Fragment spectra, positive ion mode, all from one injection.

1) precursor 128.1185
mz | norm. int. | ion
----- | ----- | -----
128.1185 | 12 | precursor
112.0953 | 6 | 
111.0919 | 100 | C6H11N2+ (loss of NH3)
86.0602 | 4 | 
85.0762 | 26 | C4H9N2+ (loss of C2H5N)
83.0606 | 7 | C4H7N2+ (loss of C2H7N)
82.0653 | 4 | 
70.0655 | 42 | C4H8N+ (loss of C2H6N2)
60.0449 | 11 | 
59.0609 | 19 | C2H7N2+ (loss of C4H7N)
Composition C6H14N3+; not identified further. Estimated probability 1.00. RT = 409 s.
Candidates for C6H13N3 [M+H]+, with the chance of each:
  0.10 2-(2-methyl-4,5-dihydroimidazol-1-yl)ethanamine, CC1=NCCN1CCN
  0.90 none of these

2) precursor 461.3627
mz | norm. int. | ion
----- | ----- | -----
205.1233 | 11 | C13H17O2+
191.1074 | 5 | C12H15O2+
166.0948 | 14 | 
165.0913 | 100 | C10H13O2+
151.0756 | 17 | C9H11O2+
119.0863 | 6 | C9H11+
109.1018 | 7 | C8H13+
95.0857 | 14 | C7H11+
81.0702 | 14 | C6H9+
69.0704 | 9 | C5H9+
Composition C29H49O4+; not identified further. Estimated probability 1.00. RT = 339 s

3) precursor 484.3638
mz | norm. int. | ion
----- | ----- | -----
432.3162 | 11 | 
431.3160 | 35 | C27H43O4+ (loss of 2 H2O + NH3)
414.3088 | 26 | 
413.3051 | 100 | C27H41O3+ (loss of H9NO3)
395.2945 | 11 | C27H39O2+ (loss of H11NO4)
227.1796 | 8 | C17H23+
213.1640 | 9 | C16H21+
162.1125 | 60 | C7H16NO3+
159.1169 | 12 | C12H15+
81.0701 | 7 | C6H9+
Composition C27H50NO6+; not identified further. Class: Steroids and steroid derivatives. Estimated probability 0.99. RT = 258 s

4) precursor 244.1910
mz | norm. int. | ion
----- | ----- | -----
227.1839 | 14 | 
226.1803 | 100 | C13H24NO2+ (loss of H2O)
208.1698 | 13 | C13H22NO+ (loss of 2 H2O)
180.1750 | 21 | C12H22N+ (loss of CH2O2 + H2O)
163.1484 | 19 | C12H19+ (loss of CH7NO3)
121.1015 | 10 | C9H13+
95.0856 | 17 | C7H11+
91.8881 | 10 | 
83.0857 | 10 | C6H11+
81.0701 | 12 | C6H9+
C13H26NO3+; most likely C13H25NO3 as [M+H]+. No structure assigned. Estimated probability 0.94. RT = 272 s.
Candidates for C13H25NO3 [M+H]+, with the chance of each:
  0.21 13-amino-13-oxotridecanoic acid, NC(=O)CCCCCCCCCCCC(=O)O (in silico)
  0.79 none of these

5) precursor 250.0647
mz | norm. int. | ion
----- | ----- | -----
250.0647 | 90 | precursor
185.0905 | 5 | 
184.0874 | 42 | C11H10N3+ (loss of H2O2S)
157.0152 | 5 | 
157.0068 | 5 | C5H5N2O2S+ (*S(=O)(=O)Nc1ccccn1)
156.0116 | 100 | C6H6NO2S+ (*S(=O)(=O)c1ccc(N)cc1)
108.0446 | 26 | C6H6NO+
95.0605 | 25 | C5H7N2+ (*Nc1ccccn1)
92.0495 | 17 | C6H6N+ (*c1ccc(N)cc1)
81.0701 | 14 | 
Sulfapyridine, C11H11N3O2S, [M+H]+, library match (level 2). SMILES Nc1ccc(S(=O)(=O)Nc2ccccn2)cc1. RT = 286 s

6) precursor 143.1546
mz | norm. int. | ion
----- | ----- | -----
143.1546 | 22 | precursor
121.9664 | 47 | 
120.0238 | 10 | 
114.1154 | 100 | 
103.9557 | 10 | 
100.1122 | 96 | C6H14N+ (loss of C2H5N)
98.0965 | 13 | C6H12N+ (loss of C2H7N)
85.0762 | 8 | C4H9N2+ (loss of C4H10)
84.9599 | 32 | 
72.0811 | 50 | C4H10N+ (loss of C4H9N)
Composition C8H19N2+; not identified further. Estimated probability 0.90. RT = 274 s

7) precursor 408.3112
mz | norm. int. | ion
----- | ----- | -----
391.2845 | 20 | C24H39O4+ (loss of NH3)
374.2774 | 21 | 
373.2742 | 65 | C24H37O3+ (loss of H2O + NH3)
356.2669 | 20 | 
355.2635 | 72 | C24H35O2+ (loss of 2 H2O + NH3)
337.2529 | 23 | C24H33O+ (loss of H9NO3)
310.2615 | 27 | 
309.2579 | 100 | C23H33+ (loss of CH9NO4)
149.1328 | 14 | C11H17+
145.1016 | 33 | C11H13+
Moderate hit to 12-Ketolithocholic acid, CC(CCC(=O)O)C1CCC2C3CCC4CC(O)CCC4(C)C3CC(=O)C12C; C24H38O4 as [M+NH4]+. The formula is firmer than the structure. RT = 278 s

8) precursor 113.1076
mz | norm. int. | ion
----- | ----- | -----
113.1075 | 59 | precursor
96.0809 | 100 | C6H10N+ (loss of NH3)
85.0762 | 18 | C4H9N2+ (loss of C2H4)
80.0346 | 16 | 
79.0545 | 13 | 
72.9375 | 20 | 
72.0811 | 49 | C4H10N+ (loss of C2H3N)
71.0294 | 71 | 
70.0655 | 96 | C4H8N+ (loss of C2H5N)
58.0656 | 24 | C3H8N+ (loss of C3H5N)
Composition C6H13N2+; not identified further. Estimated probability 1.00. RT = 271 s

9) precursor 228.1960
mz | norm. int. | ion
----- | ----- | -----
193.1595 | 28 | C13H21O+ (loss of H2O + NH3)
175.1485 | 59 | C13H19+ (loss of 2 H2O + NH3)
109.1015 | 62 | C8H13+
100.1122 | 29 | C6H14N+
97.1013 | 21 | C7H13+
95.0856 | 100 | C7H11+
83.0857 | 39 | C6H11+
81.0702 | 51 | C6H9+
69.0703 | 26 | C5H9+
67.0546 | 26 | C5H7+
Composition C13H26NO2+; not identified further. Estimated probability 1.00. RT = 343 s

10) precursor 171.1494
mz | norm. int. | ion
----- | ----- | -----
171.1495 | 24 | precursor
128.1436 | 10 | C8H18N+ (loss of HNCO)
109.1016 | 4 | 
101.1157 | 4 | 
100.1122 | 100 | C6H14N+ (loss of C3H5NO)
89.0710 | 23 | C3H9N2O+ (loss of C6H10)
86.0966 | 6 | C5H12N+ (loss of C4H7NO)
83.0858 | 8 | C6H11+ (loss of C3H8N2O)
72.0811 | 9 | C4H10N+ (loss of C5H9NO)
72.0447 | 14 | C3H6NO+ (loss of C6H13N)
C9H19N2O+; most likely C9H18N2O as [M+H]+. No structure assigned. Estimated probability 0.93. RT = 383 s.
Candidates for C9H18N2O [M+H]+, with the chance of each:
  0.04 3-amino-N-cyclohexylpropanamide, NCCC(=O)NC1CCCCC1
  0.04 1-Cyclohexyl-3-ethylurea, CCNC(=O)NC1CCCCC1
  0.03 2-amino-N-cyclohexylpropanamide, CC(N)C(=O)NC1CCCCC1
  0.89 none of these

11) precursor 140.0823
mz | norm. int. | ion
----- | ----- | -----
140.0823 | 43 | precursor
122.0716 | 49 | C6H8N3+ (loss of H2O)
116.9721 | 24 | 
99.0554 | 18 | C4H7N2O+ (loss of C2H3N)
98.0965 | 20 | 
98.0714 | 100 | C4H8N3+ (loss of C2H2O)
97.0762 | 11 | C5H9N2+ (loss of HNCO)
74.0967 | 41 | 
70.0655 | 14 | C4H8N+ (loss of C2H2N2O)
58.0292 | 11 | C2H4NO+ (loss of C4H6N2)
C6H10N3O+; most likely C6H9N3O as [M+H]+. No structure assigned. Estimated probability 0.91. RT = 416 s

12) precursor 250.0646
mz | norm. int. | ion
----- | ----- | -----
250.0646 | 92 | precursor
185.0908 | 5 | 
184.0875 | 40 | C11H10N3+ (loss of H2O2S)
157.0150 | 5 | 
157.0068 | 6 | C5H5N2O2S+ (*S(=O)(=O)Nc1ccccn1)
156.0116 | 100 | C6H6NO2S+ (*S(=O)(=O)c1ccc(N)cc1)
108.0445 | 32 | C6H6NO+
95.0604 | 25 | C5H7N2+ (*Nc1ccccn1)
92.0495 | 13 | C6H6N+ (*c1ccc(N)cc1)
68.0499 | 4 | 
[M+H]+, C11H11N3O2S, Nc1ccc(S(=O)(=O)Nc2ccccn2)cc1, Sulfapyridine [level 2] Isomers are not excluded. RT = 269 s

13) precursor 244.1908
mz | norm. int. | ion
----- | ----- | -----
227.1838 | 17 | 
226.1803 | 100 | C13H24NO2+ (loss of H2O)
208.1699 | 10 | C13H22NO+ (loss of 2 H2O)
180.1749 | 26 | C12H22N+ (loss of CH2O2 + H2O)
173.1329 | 8 | C13H17+ (loss of H9NO3)
163.1483 | 16 | C12H19+ (loss of CH7NO3)
121.1015 | 8 | C9H13+
95.0856 | 9 | C7H11+
83.0857 | 11 | C6H11+
81.0701 | 14 | C6H9+
C13H26NO3+; most likely C13H25NO3 as [M+H]+. No structure assigned. Estimated probability 0.96. RT = 348 s.
Candidates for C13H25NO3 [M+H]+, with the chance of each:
  0.21 13-amino-13-oxotridecanoic acid, NC(=O)CCCCCCCCCCCC(=O)O (in silico)
  0.79 none of these

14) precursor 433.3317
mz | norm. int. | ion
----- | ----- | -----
433.3318 | 11 | precursor
415.3200 | 28 | 
357.2790 | 12 | C24H37O2+ (loss of C3H8O2)
274.2246 | 29 | 
273.2215 | 100 | C19H29O+
256.2144 | 10 | 
255.2109 | 49 | C19H27+
161.1326 | 18 | C12H17+
135.1172 | 10 | C10H15+
90.9767 | 14 | 
Composition C27H45O4+; not identified further. Estimated probability 1.00. RT = 327 s

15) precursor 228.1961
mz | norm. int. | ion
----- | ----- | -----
175.1485 | 71 | C13H19+ (loss of 2 H2O + NH3)
163.9651 | 40 | 
109.1014 | 70 | C8H13+
100.1123 | 34 | C6H14N+
97.1013 | 36 | C7H13+
95.0856 | 100 | C7H11+
90.9767 | 39 | 
83.0857 | 52 | C6H11+
81.0701 | 53 | C6H9+
67.0546 | 28 | C5H7+
Composition C13H26NO2+; not identified further. Estimated probability 0.99. RT = 400 s

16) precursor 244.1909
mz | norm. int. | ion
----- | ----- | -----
227.1839 | 13 | 
226.1804 | 100 | C13H24NO2+ (loss of H2O)
208.1700 | 11 | C13H22NO+ (loss of 2 H2O)
180.1752 | 33 | C12H22N+ (loss of CH2O2 + H2O)
163.1482 | 11 | C12H19+ (loss of CH7NO3)
121.1014 | 10 | C9H13+
107.9670 | 14 | 
95.0858 | 9 | C7H11+
83.0856 | 9 | C6H11+
81.0701 | 13 | C6H9+
C13H26NO3+; most likely C13H25NO3 as [M+H]+. No structure assigned. Estimated probability 0.93. RT = 283 s.
Candidates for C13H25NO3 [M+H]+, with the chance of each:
  0.13 13-amino-13-oxotridecanoic acid, NC(=O)CCCCCCCCCCCC(=O)O (in silico)
  0.05 N-Undecanoylglycine, CCCCCCCCCCC(=O)NCC(=O)O
  0.82 none of these

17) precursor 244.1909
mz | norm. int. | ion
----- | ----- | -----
226.1803 | 100 | C13H24NO2+ (loss of H2O)
208.1696 | 10 | C13H22NO+ (loss of 2 H2O)
180.1752 | 35 | C12H22N+ (loss of CH2O2 + H2O)
163.1483 | 15 | C12H19+ (loss of CH7NO3)
121.1014 | 10 | C9H13+
107.9670 | 31 | 
107.0858 | 11 | C8H11+
97.1013 | 10 | C7H13+
83.0858 | 11 | C6H11+
81.0701 | 15 | C6H9+
C13H26NO3+; most likely C13H25NO3 as [M+H]+. No structure assigned. Estimated probability 0.95. RT = 360 s.
Candidates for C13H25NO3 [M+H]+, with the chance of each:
  0.13 13-amino-13-oxotridecanoic acid, NC(=O)CCCCCCCCCCCC(=O)O (in silico)
  0.05 N-Undecanoylglycine, CCCCCCCCCCC(=O)NCC(=O)O
  0.82 none of these

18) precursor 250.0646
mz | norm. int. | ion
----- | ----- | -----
250.0648 | 99 | precursor
185.0912 | 5 | 
184.0876 | 41 | C11H10N3+ (loss of H2O2S)
157.0152 | 8 | 
157.0068 | 8 | C5H5N2O2S+ (*S(=O)(=O)Nc1ccccn1)
156.0117 | 100 | C6H6NO2S+ (*S(=O)(=O)c1ccc(N)cc1)
108.0446 | 36 | C6H6NO+
95.0605 | 28 | C5H7N2+ (*Nc1ccccn1)
92.0496 | 16 | C6H6N+ (*c1ccc(N)cc1)
91.8894 | 5 | 
Sulfapyridine, C11H11N3O2S, [M+H]+, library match (level 2). SMILES Nc1ccc(S(=O)(=O)Nc2ccccn2)cc1. RT = 345 s

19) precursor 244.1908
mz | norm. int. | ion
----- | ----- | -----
227.1837 | 13 | 
226.1802 | 100 | C13H24NO2+ (loss of H2O)
208.1703 | 11 | C13H22NO+ (loss of 2 H2O)
180.1750 | 28 | C12H22N+ (loss of CH2O2 + H2O)
163.1483 | 16 | C12H19+ (loss of CH7NO3)
121.1015 | 14 | C9H13+
107.9670 | 25 | 
95.0856 | 16 | C7H11+
91.8886 | 11 | 
81.0700 | 17 | C6H9+
C13H26NO3+; most likely C13H25NO3 as [M+H]+. No structure assigned. Estimated probability 0.94. RT = 323 s.
Candidates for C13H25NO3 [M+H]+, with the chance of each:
  0.21 13-amino-13-oxotridecanoic acid, NC(=O)CCCCCCCCCCCC(=O)O (in silico)
  0.79 none of these

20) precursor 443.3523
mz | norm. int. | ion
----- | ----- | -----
205.1228 | 5 | C13H17O2+
166.0944 | 15 | 
165.0914 | 100 | C10H13O2+
151.0759 | 12 | C9H11O2+
123.1171 | 5 | C9H15+
109.1015 | 10 | C8H13+
95.0857 | 10 | C7H11+
91.8884 | 5 | 
81.0701 | 9 | C6H9+
69.0703 | 6 | C5H9+
Composition C29H47O3+; not identified further. Class: Prenol lipids. Estimated probability 1.00. RT = 344 s.
Candidates, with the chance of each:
  0.14 13'-carboxy-alpha-tocopherol, Cc1c(C)c2c(c(C)c1O)CCC(C)(CCCC(C)CCCC(C)CCCC(C)C(=O)O)O2 as [M+H-H2O]+
  0.13 CC(C)=CCCC(C)=CCCC(C)=CCCC(C)(O)CCc1c(C)c(O)c(C)c(C)c1O as [M+H]+
  0.73 none of these

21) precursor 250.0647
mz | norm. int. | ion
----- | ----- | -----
250.0647 | 100 | precursor
184.0874 | 42 | C11H10N3+ (loss of H2O2S)
157.0070 | 6 | C5H5N2O2S+ (*S(=O)(=O)Nc1ccccn1)
156.0117 | 88 | C6H6NO2S+ (*S(=O)(=O)c1ccc(N)cc1)
108.0446 | 30 | C6H6NO+
96.0638 | 3 | 
95.0605 | 23 | C5H7N2+ (*Nc1ccccn1)
92.0495 | 12 | C6H6N+ (*c1ccc(N)cc1)
91.8885 | 8 | 
59.0497 | 4 | 
[M+H]+ of Sulfapyridine (C11H11N3O2S); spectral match. Nc1ccc(S(=O)(=O)Nc2ccccn2)cc1. RT = 312 s

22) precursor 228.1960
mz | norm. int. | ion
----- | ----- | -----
193.1595 | 30 | C13H21O+ (loss of H2O + NH3)
175.1484 | 54 | C13H19+ (loss of 2 H2O + NH3)
163.9652 | 25 | 
109.1014 | 66 | C8H13+
100.1122 | 42 | C6H14N+
97.1014 | 30 | C7H13+
95.0857 | 100 | C7H11+
83.0858 | 29 | C6H11+
81.0701 | 37 | C6H9+
69.0703 | 23 | C5H9+
Composition C13H26NO2+; not identified further. Estimated probability 1.00. RT = 356 s

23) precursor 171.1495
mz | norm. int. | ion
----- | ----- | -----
171.1496 | 23 | precursor
128.1437 | 10 | C8H18N+ (loss of HNCO)
101.1157 | 6 | 
100.1122 | 100 | C6H14N+ (loss of C3H5NO)
95.0858 | 4 | C7H11+ (loss of C2H8N2O)
91.8896 | 5 | 
89.0712 | 28 | C3H9N2O+ (loss of C6H10)
83.0858 | 6 | C6H11+ (loss of C3H8N2O)
72.0812 | 7 | C4H10N+ (loss of C5H9NO)
72.0448 | 14 | C3H6NO+ (loss of C6H13N)
C9H19N2O+; most likely C9H18N2O as [M+H]+. No structure assigned. Estimated probability 0.93. RT = 372 s.
Candidates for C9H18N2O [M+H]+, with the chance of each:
  0.04 3-amino-N-cyclohexylpropanamide, NCCC(=O)NC1CCCCC1
  0.04 1-Cyclohexyl-3-ethylurea, CCNC(=O)NC1CCCCC1
  0.03 2-amino-N-cyclohexylpropanamide, CC(N)C(=O)NC1CCCCC1
  0.89 none of these

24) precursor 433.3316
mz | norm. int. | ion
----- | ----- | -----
415.3213 | 19 | C27H43O3+ (loss of H2O)
274.2250 | 20 | 
273.2216 | 100 | C19H29O+
255.2110 | 34 | C19H27+
165.0913 | 11 | C10H13O2+
161.1326 | 30 | C12H17+
154.0501 | 12 | 
147.1173 | 14 | C11H15+
136.0398 | 14 | 
95.0856 | 14 | C7H11+
Composition C27H45O4+; not identified further. Estimated probability 1.00. RT = 342 s

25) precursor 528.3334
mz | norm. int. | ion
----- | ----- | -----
492.3111 | 100 | C31H42NO4+ (loss of 2 H2O)
339.2685 | 83 | C24H35O+
321.2580 | 51 | C24H33+
236.0919 | 74 | C12H14NO4+
215.1796 | 47 | C16H23+
161.1327 | 43 | C12H17+
149.1327 | 39 | C11H17+
147.1171 | 44 | C11H15+
135.1172 | 64 | C10H15+
107.0857 | 48 | C8H11+
Composition C31H46NO6+; not identified further. Class: Steroids and steroid derivatives. Estimated probability 0.92. RT = 280 s

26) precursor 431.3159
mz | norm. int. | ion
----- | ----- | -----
413.3054 | 24 | C27H41O3+ (loss of H2O)
271.2058 | 100 | C19H27O+
253.1951 | 48 | C19H25+
226.9518 | 26 | 
158.9642 | 27 | 
136.0398 | 29 | 
121.1015 | 24 | C9H13+
95.0856 | 32 | C7H11+
90.9767 | 46 | 
81.0701 | 30 | C6H9+
C27H43O4+; most likely C27H42O4 as [M+H]+. No structure assigned. Class: Steroids and steroid derivatives. Estimated probability 0.93. RT = 317 s

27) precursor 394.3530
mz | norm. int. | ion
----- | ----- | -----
394.3475 | 3 | 
196.1267 | 9 | 
195.1233 | 100 | C8H19O5+
177.1125 | 5 | 
151.0965 | 8 | C6H15O4+
134.0896 | 3 | 
133.0863 | 47 | 
107.0705 | 9 | C4H11O3+
89.0598 | 93 | 
57.0704 | 3 | 
C21H48NO5+; most likely C21H44O5 as [M+NH4]+. No structure assigned. Estimated probability 0.98. RT = 376 s.
Candidates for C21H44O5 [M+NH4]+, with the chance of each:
  0.13 2-[2-[2-(2-tridecoxyethoxy)ethoxy]ethoxy]ethanol, CCCCCCCCCCCCCOCCOCCOCCOCCO
  0.06 2-[2-[2-(2-tridecan-7-yloxyethoxy)ethoxy]ethoxy]ethanol, CCCCCCC(CCCCCC)OCCOCCOCCOCCO
  0.04 CCCCCCCCCCCC(C)OCCOCCOCCOCCO (in silico)
  0.77 none of these

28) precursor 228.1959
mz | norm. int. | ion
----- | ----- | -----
175.1485 | 57 | C13H19+ (loss of 2 H2O + NH3)
133.1016 | 25 | C10H13+ (loss of C3H13NO2)
109.1014 | 73 | C8H13+
100.1121 | 68 | C6H14N+
97.1013 | 22 | C7H13+
95.0856 | 100 | C7H11+
83.0856 | 34 | C6H11+
81.0701 | 47 | C6H9+
69.0703 | 24 | C5H9+
67.0546 | 33 | C5H7+
Composition C13H26NO2+; not identified further. Estimated probability 1.00. RT = 301 s

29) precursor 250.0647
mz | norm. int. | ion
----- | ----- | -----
250.0646 | 100 | precursor
224.0200 | 4 | 
184.0874 | 43 | C11H10N3+ (loss of H2O2S)
157.0146 | 5 | 
157.0068 | 8 | C5H5N2O2S+ (*S(=O)(=O)Nc1ccccn1)
156.0116 | 99 | C6H6NO2S+ (*S(=O)(=O)c1ccc(N)cc1)
108.0445 | 34 | C6H6NO+
95.0604 | 24 | C5H7N2+ (*Nc1ccccn1)
92.0495 | 15 | C6H6N+ (*c1ccc(N)cc1)
91.8891 | 4 | 
Neutral formula C11H11N3O2S ([M+H]+); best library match Sulfapyridine, SMILES Nc1ccc(S(=O)(=O)Nc2ccccn2)cc1. RT = 258 s

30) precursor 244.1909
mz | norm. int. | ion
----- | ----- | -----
227.1839 | 18 | 
226.1804 | 100 | C13H24NO2+ (loss of H2O)
208.1702 | 11 | C13H22NO+ (loss of 2 H2O)
180.1751 | 29 | C12H22N+ (loss of CH2O2 + H2O)
163.1483 | 21 | C12H19+ (loss of CH7NO3)
107.9671 | 20 | 
95.0858 | 12 | C7H11+
90.9768 | 13 | 
83.0859 | 9 | C6H11+
81.0702 | 12 | C6H9+
C13H26NO3+; most likely C13H25NO3 as [M+H]+. No structure assigned. Estimated probability 0.95. RT = 337 s.
Candidates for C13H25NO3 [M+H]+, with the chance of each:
  0.13 13-amino-13-oxotridecanoic acid, NC(=O)CCCCCCCCCCCC(=O)O (in silico)
  0.05 N-Undecanoylglycine, CCCCCCCCCCC(=O)NCC(=O)O
  0.82 none of these

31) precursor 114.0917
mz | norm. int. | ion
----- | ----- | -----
114.0916 | 100 | precursor
98.0965 | 8 | 
96.0809 | 32 | C6H10N+ (loss of H2O)
74.0968 | 9 | 
72.0811 | 77 | C4H10N+ (loss of C2H2O)
72.0282 | 7 | 
71.0294 | 29 | 
70.0655 | 37 | C4H8N+ (loss of C2H4O)
58.0656 | 17 | C3H8N+ (loss of C3H4O)
55.0547 | 11 | C4H7+ (loss of C2H5NO)
Composition C6H12NO+; not identified further. Estimated probability 1.00. RT = 364 s

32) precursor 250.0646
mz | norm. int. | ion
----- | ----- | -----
250.0647 | 91 | precursor
185.0911 | 5 | 
184.0874 | 34 | C11H10N3+ (loss of H2O2S)
157.0148 | 8 | 
157.0069 | 10 | C5H5N2O2S+ (*S(=O)(=O)Nc1ccccn1)
156.0116 | 100 | C6H6NO2S+ (*S(=O)(=O)c1ccc(N)cc1)
150.0833 | 3 | 
108.0445 | 30 | C6H6NO+
95.0605 | 27 | C5H7N2+ (*Nc1ccccn1)
92.0496 | 13 | C6H6N+ (*c1ccc(N)cc1)
Putatively Sulfapyridine (C11H11N3O2S, [M+H]+): Nc1ccc(S(=O)(=O)Nc2ccccn2)cc1. RT = 301 s

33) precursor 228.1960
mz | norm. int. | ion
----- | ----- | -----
193.1589 | 33 | C13H21O+ (loss of H2O + NH3)
175.1484 | 63 | C13H19+ (loss of 2 H2O + NH3)
119.0858 | 23 | C9H11+
109.1014 | 58 | C8H13+
100.1121 | 65 | C6H14N+
97.1014 | 38 | C7H13+
95.0856 | 100 | C7H11+
83.0856 | 33 | C6H11+
81.0700 | 43 | C6H9+
67.0545 | 30 | C5H7+
Composition C13H26NO2+; not identified further. Estimated probability 1.00. RT = 262 s

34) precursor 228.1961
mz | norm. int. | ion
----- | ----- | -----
193.1593 | 31 | C13H21O+ (loss of H2O + NH3)
175.1485 | 66 | C13H19+ (loss of 2 H2O + NH3)
109.1014 | 58 | C8H13+
97.1013 | 27 | C7H13+
95.0856 | 100 | C7H11+
90.9767 | 26 | 
83.0857 | 38 | C6H11+
81.0701 | 49 | C6H9+
69.0702 | 25 | C5H9+
67.0546 | 27 | C5H7+
Composition C13H26NO2+; not identified further. Estimated probability 1.00. RT = 411 s

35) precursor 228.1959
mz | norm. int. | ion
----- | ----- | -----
176.1518 | 18 | 
175.1484 | 55 | C13H19+ (loss of 2 H2O + NH3)
111.0806 | 19 | C7H11O+
109.1014 | 57 | C8H13+
100.1121 | 66 | C6H14N+
97.1013 | 27 | C7H13+
95.0856 | 100 | C7H11+
83.0857 | 35 | C6H11+
81.0701 | 39 | C6H9+
67.0546 | 30 | C5H7+
Composition C13H26NO2+; not identified further. Estimated probability 1.00. RT = 273 s

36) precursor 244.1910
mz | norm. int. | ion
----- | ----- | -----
227.1840 | 12 | 
226.1805 | 100 | C13H24NO2+ (loss of H2O)
180.1755 | 32 | C12H22N+ (loss of CH2O2 + H2O)
163.1485 | 14 | C12H19+ (loss of CH7NO3)
121.1017 | 11 | C9H13+
107.9671 | 10 | 
107.0858 | 14 | C8H11+
95.0856 | 12 | C7H11+
83.0858 | 13 | C6H11+
81.0701 | 13 | C6H9+
C13H26NO3+; most likely C13H25NO3 as [M+H]+. No structure assigned. Class: Fatty Acyls. Estimated probability 0.94. RT = 311 s.
Candidates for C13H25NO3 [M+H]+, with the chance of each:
  0.21 13-amino-13-oxotridecanoic acid, NC(=O)CCCCCCCCCCCC(=O)O (in silico)
  0.79 none of these

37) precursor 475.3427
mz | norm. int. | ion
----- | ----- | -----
205.1233 | 10 | C13H17O2+
166.0950 | 6 | 
165.0913 | 100 | C10H13O2+
151.0757 | 8 | C9H11O2+
133.0866 | 7 | 
109.1016 | 9 | C8H13+
105.0703 | 14 | C8H9+
95.0858 | 7 | C7H11+
89.0600 | 12 | 
81.0700 | 8 | C6H9+
Composition C29H47O5+; not identified further. Estimated probability 0.91. RT = 327 s

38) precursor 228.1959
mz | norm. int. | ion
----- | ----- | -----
175.1485 | 62 | C13H19+ (loss of 2 H2O + NH3)
163.9653 | 33 | 
119.9755 | 31 | 
109.1014 | 64 | C8H13+
100.1123 | 30 | C6H14N+
95.0856 | 100 | C7H11+
90.9767 | 47 | 
83.0857 | 45 | C6H11+
81.0701 | 40 | C6H9+
67.0546 | 31 | C5H7+
Composition C13H26NO2+; not identified further. Estimated probability 1.00. RT = 389 s

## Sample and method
Source: Homo sapiens
Mass spectrometer: Q Exactive
Preparation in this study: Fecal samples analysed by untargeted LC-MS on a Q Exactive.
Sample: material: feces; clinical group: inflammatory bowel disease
Dataset: IBD Stool Samples Metabolomics
